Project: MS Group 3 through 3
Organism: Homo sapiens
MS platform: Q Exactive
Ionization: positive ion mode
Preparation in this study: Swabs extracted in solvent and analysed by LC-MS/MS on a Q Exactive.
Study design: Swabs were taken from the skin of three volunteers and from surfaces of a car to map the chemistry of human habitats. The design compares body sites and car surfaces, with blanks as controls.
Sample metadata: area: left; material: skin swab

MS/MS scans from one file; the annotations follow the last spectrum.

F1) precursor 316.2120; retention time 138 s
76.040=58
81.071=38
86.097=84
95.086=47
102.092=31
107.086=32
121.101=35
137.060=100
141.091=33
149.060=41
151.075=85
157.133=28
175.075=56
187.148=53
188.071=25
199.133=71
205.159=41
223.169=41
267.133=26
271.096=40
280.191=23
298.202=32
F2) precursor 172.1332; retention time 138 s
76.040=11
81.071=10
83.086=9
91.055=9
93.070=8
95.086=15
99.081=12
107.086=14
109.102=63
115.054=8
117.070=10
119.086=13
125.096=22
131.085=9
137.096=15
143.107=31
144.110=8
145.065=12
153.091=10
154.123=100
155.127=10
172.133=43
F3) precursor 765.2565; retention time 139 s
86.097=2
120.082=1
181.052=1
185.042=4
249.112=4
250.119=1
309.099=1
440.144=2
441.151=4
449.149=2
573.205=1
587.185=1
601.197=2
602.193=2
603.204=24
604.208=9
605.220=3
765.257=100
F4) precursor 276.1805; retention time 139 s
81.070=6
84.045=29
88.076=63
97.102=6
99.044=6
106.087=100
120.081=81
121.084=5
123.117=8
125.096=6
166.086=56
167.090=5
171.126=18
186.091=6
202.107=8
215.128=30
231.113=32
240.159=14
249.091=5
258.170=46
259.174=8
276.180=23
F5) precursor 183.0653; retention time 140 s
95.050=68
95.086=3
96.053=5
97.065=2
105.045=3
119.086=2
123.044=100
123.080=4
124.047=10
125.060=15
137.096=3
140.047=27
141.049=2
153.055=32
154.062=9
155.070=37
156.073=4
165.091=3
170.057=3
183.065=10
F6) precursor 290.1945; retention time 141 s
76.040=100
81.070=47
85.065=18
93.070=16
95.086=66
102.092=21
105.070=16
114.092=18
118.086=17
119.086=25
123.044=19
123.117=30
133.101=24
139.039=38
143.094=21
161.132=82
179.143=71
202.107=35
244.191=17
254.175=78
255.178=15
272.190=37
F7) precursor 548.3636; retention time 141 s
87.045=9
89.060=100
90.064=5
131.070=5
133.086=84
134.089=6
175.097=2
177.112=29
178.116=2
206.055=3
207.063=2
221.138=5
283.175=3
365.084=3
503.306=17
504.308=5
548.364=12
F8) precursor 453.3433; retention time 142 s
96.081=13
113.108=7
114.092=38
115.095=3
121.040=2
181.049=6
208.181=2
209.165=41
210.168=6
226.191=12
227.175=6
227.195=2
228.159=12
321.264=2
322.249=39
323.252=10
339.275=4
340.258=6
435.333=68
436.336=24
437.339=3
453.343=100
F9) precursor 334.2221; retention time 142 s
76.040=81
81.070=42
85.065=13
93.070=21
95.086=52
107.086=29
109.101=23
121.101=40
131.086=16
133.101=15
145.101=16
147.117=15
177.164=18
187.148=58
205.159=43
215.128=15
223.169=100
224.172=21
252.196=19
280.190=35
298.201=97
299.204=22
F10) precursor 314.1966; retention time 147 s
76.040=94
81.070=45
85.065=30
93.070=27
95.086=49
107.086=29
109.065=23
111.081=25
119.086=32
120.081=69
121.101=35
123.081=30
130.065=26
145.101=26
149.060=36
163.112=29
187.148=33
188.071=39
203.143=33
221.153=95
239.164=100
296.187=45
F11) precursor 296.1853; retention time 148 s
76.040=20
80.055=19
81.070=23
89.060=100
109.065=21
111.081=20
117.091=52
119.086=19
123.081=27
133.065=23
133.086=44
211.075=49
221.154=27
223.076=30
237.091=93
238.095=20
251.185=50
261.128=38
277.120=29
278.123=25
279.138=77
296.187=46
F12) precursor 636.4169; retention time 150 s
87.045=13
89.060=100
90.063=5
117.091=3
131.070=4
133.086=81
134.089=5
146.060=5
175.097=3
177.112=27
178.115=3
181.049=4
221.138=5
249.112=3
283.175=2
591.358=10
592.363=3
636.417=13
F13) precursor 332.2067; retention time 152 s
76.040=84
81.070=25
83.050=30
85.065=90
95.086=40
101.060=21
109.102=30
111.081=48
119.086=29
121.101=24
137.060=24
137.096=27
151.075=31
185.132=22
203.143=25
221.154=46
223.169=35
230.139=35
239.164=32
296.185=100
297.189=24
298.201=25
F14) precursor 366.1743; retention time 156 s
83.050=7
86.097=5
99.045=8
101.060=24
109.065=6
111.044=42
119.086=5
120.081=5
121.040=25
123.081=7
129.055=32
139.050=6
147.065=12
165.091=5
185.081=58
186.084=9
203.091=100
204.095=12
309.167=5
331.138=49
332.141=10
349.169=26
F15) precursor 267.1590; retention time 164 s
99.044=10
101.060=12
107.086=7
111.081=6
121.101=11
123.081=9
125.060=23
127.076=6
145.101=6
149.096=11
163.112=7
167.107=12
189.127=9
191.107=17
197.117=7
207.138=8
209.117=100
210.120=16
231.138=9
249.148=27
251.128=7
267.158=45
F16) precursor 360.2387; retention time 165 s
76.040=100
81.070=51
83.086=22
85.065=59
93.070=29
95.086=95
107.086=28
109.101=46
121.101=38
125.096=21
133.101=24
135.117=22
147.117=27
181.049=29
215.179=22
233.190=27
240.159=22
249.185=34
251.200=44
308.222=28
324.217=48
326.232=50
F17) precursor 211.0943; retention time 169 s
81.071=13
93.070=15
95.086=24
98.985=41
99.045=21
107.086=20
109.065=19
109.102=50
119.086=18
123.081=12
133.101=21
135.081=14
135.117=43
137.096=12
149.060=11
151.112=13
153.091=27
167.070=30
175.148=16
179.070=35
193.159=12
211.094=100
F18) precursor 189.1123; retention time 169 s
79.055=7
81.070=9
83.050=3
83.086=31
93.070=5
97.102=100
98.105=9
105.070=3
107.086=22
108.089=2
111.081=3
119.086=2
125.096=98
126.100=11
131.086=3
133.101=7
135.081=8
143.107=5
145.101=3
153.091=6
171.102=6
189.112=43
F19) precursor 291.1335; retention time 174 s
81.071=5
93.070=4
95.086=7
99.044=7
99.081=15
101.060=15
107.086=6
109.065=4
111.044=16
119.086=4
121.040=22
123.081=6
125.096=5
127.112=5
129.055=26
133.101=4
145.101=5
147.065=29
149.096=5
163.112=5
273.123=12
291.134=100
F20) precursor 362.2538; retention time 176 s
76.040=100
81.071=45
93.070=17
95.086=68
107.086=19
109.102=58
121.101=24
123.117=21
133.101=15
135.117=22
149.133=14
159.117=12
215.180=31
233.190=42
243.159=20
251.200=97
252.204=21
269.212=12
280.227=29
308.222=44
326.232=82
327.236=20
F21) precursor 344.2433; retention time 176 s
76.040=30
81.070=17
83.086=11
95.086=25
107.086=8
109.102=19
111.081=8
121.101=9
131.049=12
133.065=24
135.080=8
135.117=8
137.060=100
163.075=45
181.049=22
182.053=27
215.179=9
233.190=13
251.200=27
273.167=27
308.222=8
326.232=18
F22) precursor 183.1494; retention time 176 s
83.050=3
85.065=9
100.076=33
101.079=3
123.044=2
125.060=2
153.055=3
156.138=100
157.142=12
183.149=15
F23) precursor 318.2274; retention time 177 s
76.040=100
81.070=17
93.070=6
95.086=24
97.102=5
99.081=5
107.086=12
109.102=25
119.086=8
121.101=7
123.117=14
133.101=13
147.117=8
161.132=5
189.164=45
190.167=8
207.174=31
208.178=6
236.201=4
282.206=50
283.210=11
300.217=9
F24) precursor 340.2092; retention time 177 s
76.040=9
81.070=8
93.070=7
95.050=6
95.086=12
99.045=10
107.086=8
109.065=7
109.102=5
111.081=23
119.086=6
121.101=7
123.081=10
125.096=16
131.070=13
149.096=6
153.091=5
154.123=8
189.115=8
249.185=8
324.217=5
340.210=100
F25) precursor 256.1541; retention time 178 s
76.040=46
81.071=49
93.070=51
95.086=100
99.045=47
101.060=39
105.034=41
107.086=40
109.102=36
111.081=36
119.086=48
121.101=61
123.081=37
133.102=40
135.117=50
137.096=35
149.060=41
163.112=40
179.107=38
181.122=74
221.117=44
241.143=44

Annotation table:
F1 (316.2120): Likely formula C16H29NO5 ([M+H]+, ion C16H30NO5+). (p = 0.91)
F2 (172.1332): Composition C9H18NO2+; not identified further. (p = 1.00)
F3 (765.2565): Neutral formula C34H46O18 ([M+Na]+); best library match Eleutheroside E, SMILES COc1cc(C2OCC3C(c4cc(OC)c(OC5OC(CO)C(O)C(O)C5O)c(OC)c4)OCC23)cc(OC)c1OC1OC(CO)C(O)C(O)C1O. Stereochemistry is not determined. Belongs to Lignan glycosides.
F4 (276.1805): Likely formula C13H25NO5 ([M+H]+, ion C13H26NO5+). (p = 0.96).
Chance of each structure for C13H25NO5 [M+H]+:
- O=C(O)CCCCCCCC(=O)N(CCO)CCO (in silico): 0.06
- O=C(O)CCCCCCCC(=O)OCCNCCO (in silico): 0.05
- other: 0.89
F5 (183.0653): Likely formula C9H10O4 ([M+H]+, ion C9H11O4+).
Chance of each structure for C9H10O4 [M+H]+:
- Syringaldehyde, COc1cc(C=O)cc(OC)c1O: 0.29
- 5-hydroxy-2,4-dimethoxybenzaldehyde, COc1cc(OC)c(C=O)cc1O: 0.03
- 4-hydroxy-2,5-dimethoxybenzaldehyde, COc1cc(C=O)c(OC)cc1O: 0.03
- other: 0.65
F6 (290.1945): Likely formula C14H27NO5 ([M+H]+, ion C14H28NO5+). Class: Carboxylic acids and derivatives.
F7 (548.3636): Likely formula C24H50O12 ([M+NH4]+, ion C24H54NO12+). Class: Organooxygen compounds. (p = 0.94).
Chance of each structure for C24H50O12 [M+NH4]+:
- CCOCCOCCOCCOCCOCCOCCOCCOCCOCCOCCOCCO (in silico): 0.13
- other: 0.87
F8 (453.3433): Composition C24H45N4O4+; not identified further. Class: Lactams.
F9 (334.2221): Likely formula C16H31NO6 ([M+H]+, ion C16H32NO6+). Class: Carboxylic acids and derivatives. (p = 0.99).
Chance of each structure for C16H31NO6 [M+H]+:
- O=C(O)CNC(=O)CCCCCCCC(O)C(O)CCCCO (in silico): 0.13
- other: 0.87
F10 (314.1966): Composition C16H28NO5+; not identified further. (p = 0.97)
F11 (296.1853): Composition C16H26NO4+; not identified further.
F12 (636.4169): Likely formula C28H58O14 ([M+NH4]+, ion C28H62NO14+). Class: Organooxygen compounds.
Chance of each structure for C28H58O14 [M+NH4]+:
- CCOCCOCCOCCOCCOCCOCCOCCOCCOCCOCCOCCOCCOCCO: 0.19
- OCCOCCOCCOCCOCCOCCOCCCCOCCOCCOCCOCCOCCOCCO (in silico): 0.13
- other: 0.68
F13 (332.2067): Likely formula C16H29NO6 ([M+H]+, ion C16H30NO6+). (p = 0.91)
F14 (366.1743): Likely formula C15H24O9 ([M+NH4]+, ion C15H28NO9+). (p = 0.96).
Chance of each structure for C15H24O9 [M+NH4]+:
- O=C(O)CCCCC(=O)OCC(CO)OC(=O)CCCCC(=O)O: 0.30
- O=C(O)CCCCC(=O)OCC(O)COC(=O)CCCCC(=O)O (in silico): 0.10
- other: 0.60
F15 (267.1590): Composition C15H23O4+; not identified further. (p = 1.00)
F16 (360.2387): Likely formula C18H33NO6 ([M+H]+, ion C18H34NO6+). Class: Carboxylic acids and derivatives.
F17 (211.0943): Likely formula C9H16O4 ([M+Na]+, ion C9H16NaO4+). Class: Fatty Acyls. This ion alone may not settle the call. (p = 0.91)
F18 (189.1123): [M+H]+ of Azelaic acid (C9H16O4); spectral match. O=C(O)CCCCCCCC(=O)O. Class: Lipids and lipid-like molecules / Fatty Acyls.
F19 (291.1335): Composition C15H19N2O4+; not identified further. (p = 0.93)
F20 (362.2538): Likely formula C18H35NO6 ([M+H]+, ion C18H36NO6+). Class: Carboxylic acids and derivatives. (p = 0.98).
Chance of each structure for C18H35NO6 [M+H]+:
- O=C(O)CNC(=O)CCCCCCCC(O)C(O)CCCCCCO (in silico): 0.16
- other: 0.84
F21 (344.2433): Likely formula C18H33NO5 ([M+H]+, ion C18H34NO5+). Class: Carboxylic acids and derivatives.
Chance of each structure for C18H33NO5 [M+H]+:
- O=C(O)CNC(=O)CCCCCCCCC(=O)CCCCCCO (in silico): 0.13
- other: 0.87
F22 (183.1494): Likely formula C10H18N2O ([M+H]+, ion C10H19N2O+).
F23 (318.2274): Likely formula C16H31NO5 ([M+H]+, ion C16H32NO5+). Class: Carboxylic acids and derivatives.
F24 (340.2092): Likely formula C16H31NO5 ([M+Na]+, ion C16H31NNaO5+). Class: Carboxylic acids and derivatives. This ion alone may not settle the call.
F25 (256.1541): Best ion formula, uncertain: C13H22NO4+.
